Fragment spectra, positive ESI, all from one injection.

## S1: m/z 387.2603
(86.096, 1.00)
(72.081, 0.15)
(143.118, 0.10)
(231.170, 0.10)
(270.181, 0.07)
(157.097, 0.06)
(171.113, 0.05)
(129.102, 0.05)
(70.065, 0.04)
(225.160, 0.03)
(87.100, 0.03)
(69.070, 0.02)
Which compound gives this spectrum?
Ion C18H35N4O5+, likely [M+H]+ of C18H34N4O5; structure open. Class: Polypeptides. Estimated probability 0.99. Observed at 1.9 min.
Fragment ions: 70.065 C4H8N+; 72.081 C4H10N+; 86.096 C5H12N+; 129.102 C6H13N2O+; 143.118 C7H15N2O+; 157.097 C7H13N2O2+; 171.113 C8H15N2O2+; 231.170 C11H23N2O3+; 270.181 C13H24N3O3+

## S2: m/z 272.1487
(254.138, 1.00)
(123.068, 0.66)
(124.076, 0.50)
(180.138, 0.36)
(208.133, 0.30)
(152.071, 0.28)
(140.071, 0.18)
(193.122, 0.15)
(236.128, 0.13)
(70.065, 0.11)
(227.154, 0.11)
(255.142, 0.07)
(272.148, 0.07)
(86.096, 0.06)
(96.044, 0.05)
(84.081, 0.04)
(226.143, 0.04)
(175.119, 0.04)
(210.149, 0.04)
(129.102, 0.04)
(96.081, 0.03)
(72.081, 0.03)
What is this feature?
Ion C13H22NO5+, likely [M+H]+ of C13H21NO5; structure open. Estimated probability 0.83. Observed at 2.2 min.
Fragment ions: 70.065 C4H8N+; 84.081 C5H10N+; 86.096 C5H12N+; 96.044 C5H6NO+; 123.068 C7H9NO+•; 124.076 C7H10NO+; 140.071 C7H10NO2+; 152.071 C8H10NO2+; 180.138 C11H18NO+; 193.122 C12H17O2+; 208.133 C12H18NO2+; 226.143 C12H20NO3+; 236.128 C13H18NO3+; 254.138 C13H20NO4+; 272.148 C13H22NO5+ precursor

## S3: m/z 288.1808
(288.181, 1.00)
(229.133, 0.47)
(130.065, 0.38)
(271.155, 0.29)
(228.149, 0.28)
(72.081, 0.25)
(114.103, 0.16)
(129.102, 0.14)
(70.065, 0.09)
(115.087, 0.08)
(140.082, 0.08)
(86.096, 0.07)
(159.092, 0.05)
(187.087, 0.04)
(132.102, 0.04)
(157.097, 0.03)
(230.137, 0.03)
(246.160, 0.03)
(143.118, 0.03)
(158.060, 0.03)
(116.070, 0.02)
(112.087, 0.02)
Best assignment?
Ion C15H22N5O+, likely [M+H]+ of C15H21N5O; structure open. Class: Indoles and derivatives. Estimated probability 0.95. Observed at 1.8 min.
Chance of each structure for C15H21N5O [M+H]+: NC(N)=NCCCCNC(=O)Cc1c[nH]c2ccccc12: 48%; not listed: 52%
Fragment ions: 70.065 C4H8N+; 72.081 C4H10N+; 86.096 C5H12N+; 112.087 C5H10N3+; 114.103 C5H12N3+; 115.087 C5H11N2O+; 129.102 C6H13N2O+; 130.065 C9H8N+; 140.082 C6H10N3O+; 143.118 C7H15N2O+; 158.060 C10H8NO+; 159.092 C10H11N2+; 187.087 C11H11N2O+; 228.149 C14H18N3+; 229.133 C14H17N2O+; 246.160 C14H20N3O+; 271.155 C15H19N4O+; 288.181 C15H22N5O+ precursor

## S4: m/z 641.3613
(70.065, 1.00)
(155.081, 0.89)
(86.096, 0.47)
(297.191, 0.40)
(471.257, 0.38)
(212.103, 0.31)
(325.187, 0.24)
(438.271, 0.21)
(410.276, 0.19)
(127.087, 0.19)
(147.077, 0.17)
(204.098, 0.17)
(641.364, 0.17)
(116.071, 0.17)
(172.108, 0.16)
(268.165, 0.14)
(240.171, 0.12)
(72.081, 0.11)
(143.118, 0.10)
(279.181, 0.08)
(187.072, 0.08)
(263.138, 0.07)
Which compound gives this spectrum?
Ion C28H49N8O9+, likely [M+H]+ of C28H48N8O9; structure open. Class: Polypeptides. Estimated probability 0.98. Observed at 1.8 min.
Fragment ions: 70.065 C4H8N+; 72.081 C4H10N+; 86.096 C5H12N+; 116.071 C5H10NO2+; 127.087 C6H11N2O+; 143.118 C7H15N2O+; 147.077 C5H11N2O3+; 155.081 C7H11N2O2+; 172.108 C7H14N3O2+; 204.098 C7H14N3O4+; 212.103 C9H14N3O3+; 240.171 C12H22N3O2+; 268.165 C13H22N3O3+; 641.364 C28H49N8O9+ precursor

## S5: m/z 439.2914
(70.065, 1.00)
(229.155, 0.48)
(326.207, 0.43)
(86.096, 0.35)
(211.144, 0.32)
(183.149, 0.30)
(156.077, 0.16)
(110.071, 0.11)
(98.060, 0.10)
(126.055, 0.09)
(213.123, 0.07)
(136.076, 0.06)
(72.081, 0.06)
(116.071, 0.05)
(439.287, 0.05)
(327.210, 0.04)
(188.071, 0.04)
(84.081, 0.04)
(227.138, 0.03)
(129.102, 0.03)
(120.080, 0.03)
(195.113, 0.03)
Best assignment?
Ion C22H39N4O5+, likely [M+H]+ of C22H38N4O5; structure open. Class: Polypeptides. Estimated probability 0.97. Observed at 2.1 min.
Chance of each structure for C22H38N4O5 [M+H]+: CC(C)CC(N)C(=O)N1CCCC1C(=O)N1CCCC1C(=O)NC(CC(C)C)C(=O)O: 4%; CCC(C)C(NC(=O)C1CCCN1C(=O)C1CCCN1C(=O)C(N)CC(C)C)C(=O)O (in silico): 4%; CCC(C)C(N)C(=O)N1CCCC1C(=O)N1CCCC1C(=O)NC(C(=O)O)C(C)CC (in silico): 3%; CCC(C)C(N)C(=O)N1CCCC1C(=O)N1CCCC1C(=O)NC(CC(C)C)C(=O)O (in silico): 3%; not listed: 86%
Fragment ions: 70.065 C4H8N+; 72.081 C4H10N+; 86.096 C5H12N+; 98.060 C5H8NO+; 110.071 C5H8N3+; 116.071 C5H10NO2+; 126.055 C6H8NO2+; 136.076 C8H10NO+; 156.077 C6H10N3O2+; 183.149 C10H19N2O+; 211.144 C11H19N2O2+; 213.123 C10H17N2O3+; 229.155 C11H21N2O3+; 326.207 C16H28N3O4+; 439.287 C22H39N4O5+ precursor

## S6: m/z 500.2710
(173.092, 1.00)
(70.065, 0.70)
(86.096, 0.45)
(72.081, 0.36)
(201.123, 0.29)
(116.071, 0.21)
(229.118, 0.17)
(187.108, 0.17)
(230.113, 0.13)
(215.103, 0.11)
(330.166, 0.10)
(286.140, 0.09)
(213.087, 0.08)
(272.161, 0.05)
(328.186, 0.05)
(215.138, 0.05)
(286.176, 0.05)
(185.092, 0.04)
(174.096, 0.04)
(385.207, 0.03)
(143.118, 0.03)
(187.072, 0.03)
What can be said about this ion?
Ion C22H38N5O8+, likely [M+H]+ of C22H37N5O8; structure open. Estimated probability 0.94. Observed at 1.8 min.
Chance of each structure for C22H37N5O8 [M+H]+: CC(C)CC(N)C(=O)NC(CC(=O)O)C(=O)NC(C(=O)N1CCCC1C(=O)NCC(=O)O)C(C)C (in silico): 7%; CC(C)CC(NC(=O)C(N)CC(=O)O)C(=O)NC(C(=O)N1CCCC1C(=O)NCC(=O)O)C(C)C (in silico): 3%; not listed: 90%
Fragment ions: 70.065 C4H8N+; 72.081 C4H10N+; 86.096 C5H12N+; 116.071 C5H10NO2+; 173.092 C7H13N2O3+; 187.108 C8H15N2O3+; 201.123 C9H17N2O3+; 213.087 C9H13N2O4+; 215.103 C9H15N2O4+; 215.138 C10H19N2O3+; 229.118 C10H17N2O4+; 230.113 C9H16N3O4+; 272.161 C12H22N3O4+; 286.140 C12H20N3O5+; 286.176 C13H24N3O4+; 328.186 C15H26N3O5+; 330.166 C14H24N3O6+

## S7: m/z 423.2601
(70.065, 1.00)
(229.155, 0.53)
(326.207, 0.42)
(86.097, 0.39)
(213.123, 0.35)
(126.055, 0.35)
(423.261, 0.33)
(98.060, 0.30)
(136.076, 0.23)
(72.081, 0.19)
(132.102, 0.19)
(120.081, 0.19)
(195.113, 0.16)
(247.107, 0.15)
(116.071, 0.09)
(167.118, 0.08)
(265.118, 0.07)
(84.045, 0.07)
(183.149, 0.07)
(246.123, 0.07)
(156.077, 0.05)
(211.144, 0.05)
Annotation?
Ion C21H35N4O5+, likely [M+H]+ of C21H34N4O5; structure open. Class: Polypeptides. Estimated probability 0.97. Observed at 1.8 min.
Chance of each structure for C21H34N4O5 [M+H]+: CCC(C)C(NC(=O)C1CCCN1C(=O)C1CCCN1C(=O)C1CCCN1)C(=O)O (in silico): 17%; not listed: 83%
Fragment ions: 70.065 C4H8N+; 72.081 C4H10N+; 84.045 C4H6NO+; 86.097 C5H12N+; 98.060 C5H8NO+; 116.071 C5H10NO2+; 120.081 C8H10N+; 126.055 C6H8NO2+; 132.102 C6H14NO2+; 136.076 C8H10NO+; 156.077 C6H10N3O2+; 167.118 C9H15N2O+; 183.149 C10H19N2O+; 195.113 C10H15N2O2+; 211.144 C11H19N2O2+; 213.123 C10H17N2O3+; 229.155 C11H21N2O3+; 246.123 C13H16N3O2+; 247.107 C13H15N2O3+; 265.118 C13H17N2O4+; 326.207 C16H28N3O4+; 423.261 C21H35N4O5+ precursor

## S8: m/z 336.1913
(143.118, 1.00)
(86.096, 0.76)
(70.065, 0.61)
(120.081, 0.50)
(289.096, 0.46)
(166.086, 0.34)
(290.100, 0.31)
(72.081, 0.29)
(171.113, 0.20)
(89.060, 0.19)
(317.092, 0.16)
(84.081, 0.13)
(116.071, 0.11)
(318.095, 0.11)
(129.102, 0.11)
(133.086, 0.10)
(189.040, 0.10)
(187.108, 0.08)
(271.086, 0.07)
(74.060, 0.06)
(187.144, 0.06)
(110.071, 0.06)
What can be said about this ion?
Ion C17H26N3O4+, likely [M+H]+ of C17H25N3O4; structure open. Estimated probability 0.99. Observed at 2.2 min.
Chance of each structure for C17H25N3O4 [M+H]+: Gly-Leu-Phe, CC(C)CC(NC(=O)CN)C(=O)NC(Cc1ccccc1)C(=O)O: 18%; Gly-Ile-Phe, CCC(C)C(NC(=O)CN)C(=O)NC(Cc1ccccc1)C(=O)O: 8%; Leu-Gly-Phe, CC(C)CC(N)C(=O)NCC(=O)NC(Cc1ccccc1)C(=O)O: 4%; Ala-Val-Phe, CC(N)C(=O)NC(C(=O)NC(Cc1ccccc1)C(=O)O)C(C)C: 4%; Val-Ala-Phe, CC(NC(=O)C(N)C(C)C)C(=O)NC(Cc1ccccc1)C(=O)O: 3%; not listed: 63%
Fragment ions: 70.065 C4H8N+; 72.081 C4H10N+; 74.060 C3H8NO+; 84.081 C5H10N+; 86.096 C5H12N+; 110.071 C5H8N3+; 116.071 C5H10NO2+; 120.081 C8H10N+; 129.102 C6H13N2O+; 143.118 C7H15N2O+; 166.086 C9H12NO2+; 171.113 C8H15N2O2+; 187.108 C8H15N2O3+; 187.144 C9H19N2O2+

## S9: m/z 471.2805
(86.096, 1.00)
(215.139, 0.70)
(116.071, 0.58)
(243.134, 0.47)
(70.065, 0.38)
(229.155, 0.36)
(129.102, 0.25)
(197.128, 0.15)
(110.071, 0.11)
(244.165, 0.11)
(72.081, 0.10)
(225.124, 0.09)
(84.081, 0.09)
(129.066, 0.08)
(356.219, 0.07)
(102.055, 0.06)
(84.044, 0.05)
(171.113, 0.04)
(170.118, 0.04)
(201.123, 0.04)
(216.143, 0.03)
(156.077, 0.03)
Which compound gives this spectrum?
Ion C22H39N4O7+, likely [M+H]+ of C22H38N4O7; structure open. Estimated probability 0.96. Observed at 2.0 min.
Fragment ions: 70.065 C4H8N+; 72.081 C4H10N+; 84.044 C4H6NO+; 84.081 C5H10N+; 86.096 C5H12N+; 102.055 C4H8NO2+; 110.071 C5H8N3+; 116.071 C5H10NO2+; 129.066 C5H9N2O2+; 129.102 C6H13N2O+; 197.128 C10H17N2O2+; 215.139 C10H19N2O3+; 225.124 C11H17N2O3+; 229.155 C11H21N2O3+; 243.134 C11H19N2O4+; 244.165 C11H22N3O3+

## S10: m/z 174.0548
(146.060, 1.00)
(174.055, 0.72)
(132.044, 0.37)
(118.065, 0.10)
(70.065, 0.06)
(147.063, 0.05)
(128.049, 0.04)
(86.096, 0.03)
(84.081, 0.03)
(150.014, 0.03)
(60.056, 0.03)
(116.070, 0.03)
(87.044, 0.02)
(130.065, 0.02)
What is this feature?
The ion is C10H8NO2+. Class: Indoles and derivatives. Estimated probability 1.00. Observed at 2.1 min.
Fragment ions: 118.065 C8H8N+; 128.049 C9H6N+; 132.044 C8H6NO+; 146.060 C9H8NO+; 174.055 C10H8NO2+ precursor

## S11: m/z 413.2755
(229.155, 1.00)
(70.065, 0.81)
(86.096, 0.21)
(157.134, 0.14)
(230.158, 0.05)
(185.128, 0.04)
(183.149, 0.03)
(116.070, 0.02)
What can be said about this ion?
Ion C20H37N4O5+, likely [M+H]+ of C20H36N4O5; structure open. Class: Polypeptides. Estimated probability 0.99. Observed at 2.1 min.
Fragment ions: 70.065 C4H8N+; 86.096 C5H12N+; 157.134 C8H17N2O+; 185.128 C9H17N2O2+; 229.155 C11H21N2O3+

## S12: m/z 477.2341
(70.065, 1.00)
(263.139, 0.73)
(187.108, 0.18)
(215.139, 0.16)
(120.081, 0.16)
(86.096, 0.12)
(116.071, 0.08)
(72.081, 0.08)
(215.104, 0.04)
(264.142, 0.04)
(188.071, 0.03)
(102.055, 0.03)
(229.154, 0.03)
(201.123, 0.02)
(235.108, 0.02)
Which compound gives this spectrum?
Ion C23H33N4O7+, likely [M+H]+ of C23H32N4O7; structure open. Class: Carboxylic acids and derivatives. Estimated probability 0.98. Observed at 2.1 min.
Chance of each structure for C23H32N4O7 [M+H]+: CC(C)C(N)C(=O)NC(CC(=O)O)C(=O)N1CCCC1C(=O)NC(Cc1ccccc1)C(=O)O (in silico): 15%; CC(C)C(NC(=O)C(N)CC(=O)O)C(=O)N1CCCC1C(=O)NC(Cc1ccccc1)C(=O)O (in silico): 3%; not listed: 82%
Fragment ions: 70.065 C4H8N+; 72.081 C4H10N+; 86.096 C5H12N+; 116.071 C5H10NO2+; 120.081 C8H10N+; 187.108 C8H15N2O3+; 215.139 C10H19N2O3+; 263.139 C14H19N2O3+

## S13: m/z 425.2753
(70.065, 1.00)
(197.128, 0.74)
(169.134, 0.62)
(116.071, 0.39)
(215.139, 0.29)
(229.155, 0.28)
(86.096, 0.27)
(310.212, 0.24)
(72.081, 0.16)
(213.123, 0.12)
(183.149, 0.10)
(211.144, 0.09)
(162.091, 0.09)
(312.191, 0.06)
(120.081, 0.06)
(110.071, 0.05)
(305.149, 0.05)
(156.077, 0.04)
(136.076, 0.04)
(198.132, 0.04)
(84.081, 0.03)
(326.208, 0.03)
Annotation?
Ion C21H37N4O5+, likely [M+H]+ of C21H36N4O5; structure open. Estimated probability 0.95. Observed at 2.0 min.
Chance of each structure for C21H36N4O5 [M+H]+: CC(C)CC(N)C(=O)N1CCCC1C(=O)NC(C(=O)N1CCCC1C(=O)O)C(C)C (in silico): 11%; CCC(C)C(N)C(=O)N1CCCC1C(=O)NC(C(=O)N1CCCC1C(=O)O)C(C)C (in silico): 3%; not listed: 86%
Fragment ions: 70.065 C4H8N+; 72.081 C4H10N+; 86.096 C5H12N+; 110.071 C5H8N3+; 116.071 C5H10NO2+; 120.081 C8H10N+; 156.077 C6H10N3O2+; 162.091 C10H12NO+; 169.134 C9H17N2O+; 183.149 C10H19N2O+; 197.128 C10H17N2O2+; 211.144 C11H19N2O2+; 213.123 C10H17N2O3+; 215.139 C10H19N2O3+; 229.155 C11H21N2O3+; 310.212 C16H28N3O3+; 312.191 C15H26N3O4+

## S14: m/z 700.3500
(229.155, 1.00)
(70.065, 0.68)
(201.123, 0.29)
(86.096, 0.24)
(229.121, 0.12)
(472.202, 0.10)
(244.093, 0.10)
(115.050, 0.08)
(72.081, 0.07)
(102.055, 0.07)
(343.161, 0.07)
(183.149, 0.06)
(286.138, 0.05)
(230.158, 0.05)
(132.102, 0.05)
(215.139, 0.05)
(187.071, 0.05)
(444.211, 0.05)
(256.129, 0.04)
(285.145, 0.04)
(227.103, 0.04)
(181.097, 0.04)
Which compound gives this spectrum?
Ion C30H50N7O12+, likely [M+H]+ of C30H49N7O12; structure open. Class: Polypeptides. Estimated probability 0.95. Observed at 2.0 min.
Fragment ions: 70.065 C4H8N+; 72.081 C4H10N+; 86.096 C5H12N+; 102.055 C4H8NO2+; 115.050 C4H7N2O2+; 132.102 C6H14NO2+; 183.149 C10H19N2O+; 187.071 C7H11N2O4+; 201.123 C9H17N2O3+; 215.139 C10H19N2O3+; 229.121 C13H15N3O+•; 229.155 C11H21N2O3+; 244.093 C9H14N3O5+; 472.202 C19H30N5O9+

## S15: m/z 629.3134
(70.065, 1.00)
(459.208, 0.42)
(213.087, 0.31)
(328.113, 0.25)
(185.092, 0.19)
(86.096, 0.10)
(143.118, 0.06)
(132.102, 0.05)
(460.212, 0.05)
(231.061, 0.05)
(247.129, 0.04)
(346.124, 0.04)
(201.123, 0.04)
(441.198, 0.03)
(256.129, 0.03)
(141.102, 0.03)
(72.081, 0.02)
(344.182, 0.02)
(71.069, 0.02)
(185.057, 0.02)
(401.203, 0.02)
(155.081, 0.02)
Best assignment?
Ion C27H45N6O11+, likely [M+H]+ of C27H44N6O11; structure open. Estimated probability 0.99. Observed at 2.0 min.
Fragment ions: 70.065 C4H8N+; 86.096 C5H12N+; 132.102 C6H14NO2+; 143.118 C7H15N2O+; 185.092 C8H13N2O3+; 213.087 C9H13N2O4+; 231.061 C8H11N2O6+; 247.129 C10H19N2O5+; 346.124 C13H20N3O8+; 459.208 C19H31N4O9+

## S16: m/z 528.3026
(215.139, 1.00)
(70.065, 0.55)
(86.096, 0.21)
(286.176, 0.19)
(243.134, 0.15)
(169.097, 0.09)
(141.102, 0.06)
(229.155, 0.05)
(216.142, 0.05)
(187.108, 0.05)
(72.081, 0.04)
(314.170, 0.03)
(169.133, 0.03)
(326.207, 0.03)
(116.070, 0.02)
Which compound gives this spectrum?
Ion C24H42N5O8+, likely [M+H]+ of C24H41N5O8; structure open. Class: Polypeptides. Estimated probability 0.95. Observed at 1.9 min.
Fragment ions: 70.065 C4H8N+; 72.081 C4H10N+; 86.096 C5H12N+; 141.102 C7H13N2O+; 169.097 C8H13N2O2+; 187.108 C8H15N2O3+; 215.139 C10H19N2O3+; 229.155 C11H21N2O3+; 243.134 C11H19N2O4+; 286.176 C13H24N3O4+

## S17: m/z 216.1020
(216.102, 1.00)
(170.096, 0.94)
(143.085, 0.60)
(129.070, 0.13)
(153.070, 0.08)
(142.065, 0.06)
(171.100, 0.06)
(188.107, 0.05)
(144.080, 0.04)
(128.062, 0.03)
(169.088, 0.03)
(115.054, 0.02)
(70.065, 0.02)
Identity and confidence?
Ion C13H14NO2+, likely [M+H]+ of C13H13NO2; structure open. Estimated probability 0.86. Observed at 1.9 min.
Fragment ions: 129.070 C10H9+; 142.065 C10H8N+; 143.085 C11H11+; 153.070 C12H9+; 170.096 C12H12N+; 188.107 C12H14NO+; 216.102 C13H14NO2+ precursor

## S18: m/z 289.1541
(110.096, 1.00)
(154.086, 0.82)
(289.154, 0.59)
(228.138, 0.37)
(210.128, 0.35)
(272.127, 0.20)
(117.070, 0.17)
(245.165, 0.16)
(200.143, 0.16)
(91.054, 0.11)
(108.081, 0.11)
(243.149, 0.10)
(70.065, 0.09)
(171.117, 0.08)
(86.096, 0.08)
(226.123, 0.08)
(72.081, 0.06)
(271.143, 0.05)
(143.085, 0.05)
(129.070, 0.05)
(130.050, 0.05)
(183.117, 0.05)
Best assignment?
The ion is C16H21N2O3+. Estimated probability 0.99. Observed at 1.9 min.
Fragment ions: 70.065 C4H8N+; 72.081 C4H10N+; 86.096 C5H12N+; 91.054 C7H7+; 108.081 C7H10N+; 110.096 C7H12N+; 117.070 C9H9+; 129.070 C10H9+; 130.050 C5H8NO3+; 143.085 C11H11+; 154.086 C8H12NO2+; 171.117 C13H15+; 183.117 C14H15+; 200.143 C14H18N+; 210.128 C15H16N+; 226.123 C15H16NO+; 228.138 C15H18NO+; 243.149 C15H19N2O+; 245.165 C15H21N2O+; 271.143 C16H19N2O2+; 272.127 C16H18NO3+; 289.154 C16H21N2O3+ precursor

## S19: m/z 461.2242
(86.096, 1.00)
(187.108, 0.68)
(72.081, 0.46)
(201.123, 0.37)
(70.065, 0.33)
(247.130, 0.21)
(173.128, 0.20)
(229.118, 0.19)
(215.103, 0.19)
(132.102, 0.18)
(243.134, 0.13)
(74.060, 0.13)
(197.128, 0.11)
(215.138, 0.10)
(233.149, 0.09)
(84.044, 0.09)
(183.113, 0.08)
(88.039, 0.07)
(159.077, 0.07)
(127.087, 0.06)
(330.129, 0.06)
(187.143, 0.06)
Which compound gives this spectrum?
Ion C19H33N4O9+, likely [M+H]+ of C19H32N4O9; structure open. Class: Polypeptides. Estimated probability 0.97. Observed at 1.8 min.
Fragment ions: 70.065 C4H8N+; 72.081 C4H10N+; 74.060 C3H8NO+; 84.044 C4H6NO+; 86.096 C5H12N+; 88.039 C3H6NO2+; 127.087 C6H11N2O+; 132.102 C6H14NO2+; 159.077 C6H11N2O3+; 173.128 C8H17N2O2+; 183.113 C9H15N2O2+; 187.108 C8H15N2O3+; 197.128 C10H17N2O2+; 201.123 C9H17N2O3+; 215.103 C9H15N2O4+; 215.138 C10H19N2O3+; 229.118 C10H17N2O4+; 233.149 C10H21N2O4+; 243.134 C11H19N2O4+; 247.130 C13H17N3O2+•; 330.129 C13H20N3O7+

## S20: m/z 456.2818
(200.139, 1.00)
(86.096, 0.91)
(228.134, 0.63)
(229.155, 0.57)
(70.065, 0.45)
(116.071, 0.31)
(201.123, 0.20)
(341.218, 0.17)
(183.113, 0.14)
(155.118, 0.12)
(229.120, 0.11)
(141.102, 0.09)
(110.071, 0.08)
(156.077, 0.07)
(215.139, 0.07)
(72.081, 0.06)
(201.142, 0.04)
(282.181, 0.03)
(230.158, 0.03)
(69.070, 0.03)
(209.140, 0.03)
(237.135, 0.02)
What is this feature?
Ion C21H38N5O6+, likely [M+H]+ of C21H37N5O6; structure open. Estimated probability 0.98. Observed at 2.1 min.
Fragment ions: 70.065 C4H8N+; 72.081 C4H10N+; 86.096 C5H12N+; 110.071 C5H8N3+; 116.071 C5H10NO2+; 141.102 C7H13N2O+; 155.118 C8H15N2O+; 156.077 C6H10N3O2+; 183.113 C9H15N2O2+; 200.139 C9H18N3O2+; 201.123 C9H17N2O3+; 215.139 C10H19N2O3+; 228.134 C10H18N3O3+; 229.120 C13H15N3O+•; 229.155 C11H21N2O3+; 341.218 C16H29N4O4+

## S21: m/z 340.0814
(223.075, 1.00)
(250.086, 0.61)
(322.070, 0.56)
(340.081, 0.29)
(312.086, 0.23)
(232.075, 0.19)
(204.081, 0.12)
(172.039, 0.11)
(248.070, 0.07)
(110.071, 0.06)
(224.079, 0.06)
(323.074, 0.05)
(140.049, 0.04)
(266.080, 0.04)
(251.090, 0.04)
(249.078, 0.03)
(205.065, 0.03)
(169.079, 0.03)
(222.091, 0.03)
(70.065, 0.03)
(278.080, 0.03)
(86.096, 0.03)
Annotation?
Ion C18H14NO6+, likely [M+H]+ of C18H13NO6; structure open. Estimated probability 0.84. Observed at 2.2 min.
Chance of each structure for C18H13NO6 [M+H]+: O=C(O)c1ccc2c(c1)C(=O)N(C(Cc1ccccc1)C(=O)O)C2=O: 12%; 3,4-bis(4-hydroxyphenyl)-1H-pyrrole-2,5-dicarboxylic acid, O=C(O)c1[nH]c(C(=O)O)c(-c2ccc(O)cc2)c1-c1ccc(O)cc1: 10%; not listed: 78%
Fragment ions: 140.049 C10H6N+; 172.039 C10H6NO2+; 204.081 C15H10N+; 223.075 C15H11O2+; 232.075 C16H10NO+; 248.070 C16H10NO2+; 250.086 C16H12NO2+; 266.080 C16H12NO3+; 312.086 C17H14NO5+; 322.070 C18H12NO5+; 340.081 C18H14NO6+ precursor

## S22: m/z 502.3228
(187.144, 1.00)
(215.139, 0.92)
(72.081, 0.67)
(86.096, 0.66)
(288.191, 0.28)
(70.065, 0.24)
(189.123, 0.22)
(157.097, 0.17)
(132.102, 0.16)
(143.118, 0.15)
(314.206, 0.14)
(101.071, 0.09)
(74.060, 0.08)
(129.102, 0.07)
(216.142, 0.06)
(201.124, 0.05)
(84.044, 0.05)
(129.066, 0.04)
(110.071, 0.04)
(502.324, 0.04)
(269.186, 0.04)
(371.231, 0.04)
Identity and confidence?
Ion C23H44N5O7+, likely [M+H]+ of C23H43N5O7; structure open. Estimated probability 0.98. Observed at 2.2 min.
Fragment ions: 70.065 C4H8N+; 72.081 C4H10N+; 74.060 C3H8NO+; 84.044 C4H6NO+; 86.096 C5H12N+; 101.071 C4H9N2O+; 110.071 C5H8N3+; 129.066 C5H9N2O2+; 129.102 C6H13N2O+; 132.102 C6H14NO2+; 143.118 C7H15N2O+; 157.097 C7H13N2O2+; 187.144 C9H19N2O2+; 189.123 C8H17N2O3+; 201.124 C9H17N2O3+; 215.139 C10H19N2O3+; 288.191 C13H26N3O4+; 314.206 C15H28N3O4+; 502.324 C23H44N5O7+ precursor

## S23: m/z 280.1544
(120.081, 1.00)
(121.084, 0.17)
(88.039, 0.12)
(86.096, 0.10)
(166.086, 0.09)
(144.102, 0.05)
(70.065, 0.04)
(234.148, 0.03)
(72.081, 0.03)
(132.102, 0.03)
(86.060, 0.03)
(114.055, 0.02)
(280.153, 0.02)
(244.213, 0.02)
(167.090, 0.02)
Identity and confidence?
The ion is C15H22NO4+. Class: Carboxylic acids and derivatives. Estimated probability 1.00. Observed at 2.0 min.
Fragment ions: 70.065 C4H8N+; 86.096 C5H12N+; 88.039 C3H6NO2+; 120.081 C8H10N+; 144.102 C7H14NO2+; 166.086 C9H12NO2+; 280.153 C15H22NO4+ precursor

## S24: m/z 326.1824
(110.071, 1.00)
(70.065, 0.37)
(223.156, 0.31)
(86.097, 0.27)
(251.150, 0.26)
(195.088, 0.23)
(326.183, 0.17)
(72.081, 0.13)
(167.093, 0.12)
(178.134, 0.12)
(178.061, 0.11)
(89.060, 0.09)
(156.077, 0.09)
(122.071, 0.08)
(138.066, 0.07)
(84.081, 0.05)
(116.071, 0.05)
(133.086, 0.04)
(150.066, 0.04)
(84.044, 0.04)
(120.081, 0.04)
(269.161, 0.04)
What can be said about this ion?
Ion C14H24N5O4+, likely [M+H]+ of C14H23N5O4; structure open. Class: Polypeptides. Estimated probability 0.95. Observed at 2.1 min.
Fragment ions: 70.065 C4H8N+; 72.081 C4H10N+; 84.044 C4H6NO+; 84.081 C5H10N+; 86.097 C5H12N+; 110.071 C5H8N3+; 116.071 C5H10NO2+; 122.071 C6H8N3+; 138.066 C6H8N3O+; 150.066 C7H8N3O+; 156.077 C6H10N3O2+; 167.093 C7H11N4O+; 178.061 C8H8N3O2+; 178.134 C10H16N3+; 195.088 C8H11N4O2+; 223.156 C11H19N4O+; 251.150 C12H19N4O2+; 326.183 C14H24N5O4+ precursor

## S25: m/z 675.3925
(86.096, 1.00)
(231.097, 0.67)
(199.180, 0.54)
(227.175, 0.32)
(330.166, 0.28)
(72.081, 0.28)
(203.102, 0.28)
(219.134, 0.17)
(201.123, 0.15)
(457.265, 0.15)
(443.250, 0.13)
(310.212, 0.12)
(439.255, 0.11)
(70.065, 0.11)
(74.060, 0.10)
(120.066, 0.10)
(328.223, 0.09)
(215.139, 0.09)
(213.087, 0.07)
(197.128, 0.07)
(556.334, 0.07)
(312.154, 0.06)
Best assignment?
Ion C30H55N6O11+, likely [M+H]+ of C30H54N6O11; structure open. Estimated probability 0.99. Observed at 1.9 min.
Fragment ions: 70.065 C4H8N+; 72.081 C4H10N+; 74.060 C3H8NO+; 86.096 C5H12N+; 120.066 C4H10NO3+; 197.128 C10H17N2O2+; 199.180 C11H23N2O+; 201.123 C9H17N2O3+; 203.102 C8H15N2O4+; 213.087 C9H13N2O4+; 215.139 C10H19N2O3+; 219.134 C9H19N2O4+; 227.175 C12H23N2O2+; 231.097 C9H15N2O5+; 310.212 C16H28N3O3+; 312.154 C14H22N3O5+; 328.223 C16H30N3O4+; 330.166 C14H24N3O6+; 556.334 C26H46N5O8+

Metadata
Source given for the study: environmental samples
Mass spectrometer: Q Exactive
Preparation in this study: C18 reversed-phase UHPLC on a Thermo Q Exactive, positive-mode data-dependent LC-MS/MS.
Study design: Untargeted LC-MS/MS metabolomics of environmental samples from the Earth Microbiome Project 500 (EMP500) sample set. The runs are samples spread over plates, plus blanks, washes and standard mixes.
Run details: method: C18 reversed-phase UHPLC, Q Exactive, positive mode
Dataset: EMP 500 Metabolomics
